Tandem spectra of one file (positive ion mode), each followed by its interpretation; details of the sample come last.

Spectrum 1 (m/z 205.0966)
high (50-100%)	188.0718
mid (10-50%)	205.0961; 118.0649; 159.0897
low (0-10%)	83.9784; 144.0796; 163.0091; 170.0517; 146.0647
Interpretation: Neutral formula C11H12N2O2 ([M+H]+); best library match Tryptophan, SMILES NC(Cc1c[nH]c2ccccc12)C(=O)O. The isomer O=C(O)CNCc1c[nH]c2ccccc12 fits about as well. Class: Organoheterocyclic compounds > Indoles and derivatives. RT = 48 s.
Fragment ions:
m/z 118.0649 C8H8N+ (C3H5NO2 lost)
m/z 144.0796 C10H10N+ (CH3NO2 lost)
m/z 188.0718 C11H10NO2+ (NH3 lost)
m/z 205.0961 C11H13N2O2+ (precursor)

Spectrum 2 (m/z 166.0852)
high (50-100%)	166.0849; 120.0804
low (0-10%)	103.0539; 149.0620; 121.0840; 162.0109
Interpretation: [M+H]+ of C9H11NO2: Phenylalanine, NC(Cc1ccccc1)C(=O)O. Class: Carboxylic acids and derivatives. Confidence 0.93. RT = 46 s.
Fragment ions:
m/z 103.0539 C8H7+ (CH5NO2 lost)
m/z 120.0804 C8H10N+ phenylalanine immonium
m/z 166.0849 C9H12NO2+ (precursor)
Ranked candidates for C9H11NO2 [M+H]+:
Phenylalanine, NC(Cc1ccccc1)C(=O)O: 0.93
none of these: 0.07

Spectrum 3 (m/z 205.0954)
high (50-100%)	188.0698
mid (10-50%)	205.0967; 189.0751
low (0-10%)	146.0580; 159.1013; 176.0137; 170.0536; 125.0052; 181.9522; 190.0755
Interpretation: [M+H]+ of C11H12N2O2: Tryptophan, NC(Cc1c[nH]c2ccccc12)C(=O)O. Class: Indoles and derivatives. Confidence 0.96. RT = 102 s.
Fragment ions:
m/z 188.0698 C11H10NO2+ (NH3 lost)
m/z 205.0967 C11H13N2O2+ (precursor)
Ranked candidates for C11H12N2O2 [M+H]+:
Tryptophan, NC(Cc1c[nH]c2ccccc12)C(=O)O: 0.96
none of these: 0.04

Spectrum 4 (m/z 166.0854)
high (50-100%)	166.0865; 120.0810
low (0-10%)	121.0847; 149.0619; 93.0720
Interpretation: [M+H]+ of C9H11NO2: Phenylalanine, NC(Cc1ccccc1)C(=O)O. Class: Carboxylic acids and derivatives. Confidence 0.93. RT = 49 s.
Fragment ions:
m/z 120.0810 C8H10N+ phenylalanine immonium
m/z 166.0865 C9H12NO2+ (precursor)
Ranked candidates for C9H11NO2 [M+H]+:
Phenylalanine, NC(Cc1ccccc1)C(=O)O: 0.93
none of these: 0.07

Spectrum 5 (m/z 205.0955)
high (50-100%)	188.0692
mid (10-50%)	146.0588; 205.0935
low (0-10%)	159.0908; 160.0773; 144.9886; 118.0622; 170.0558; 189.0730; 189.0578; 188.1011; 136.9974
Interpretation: Putatively Tryptophan (C11H12N2O2, [M+H]+): NC(Cc1c[nH]c2ccccc12)C(=O)O Could also be O=C(O)CNCc1c[nH]c2ccccc12. Compound class: Organoheterocyclic compounds > Indoles and derivatives. RT = 98 s.
Fragment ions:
m/z 146.0588 C9H8NO+ (C2H5NO lost)
m/z 159.0908 C10H11N2+ (CH2O2 lost)
m/z 188.0692 C11H10NO2+ (NH3 lost)

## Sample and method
Source: Homo sapiens
Acquired on: maXis
Preparation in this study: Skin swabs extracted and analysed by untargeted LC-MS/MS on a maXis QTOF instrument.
Sample metadata: material: skin swab; clinical group: psoriasis
Project: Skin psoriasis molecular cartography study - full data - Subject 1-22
Tags: Skin, Psoriasis
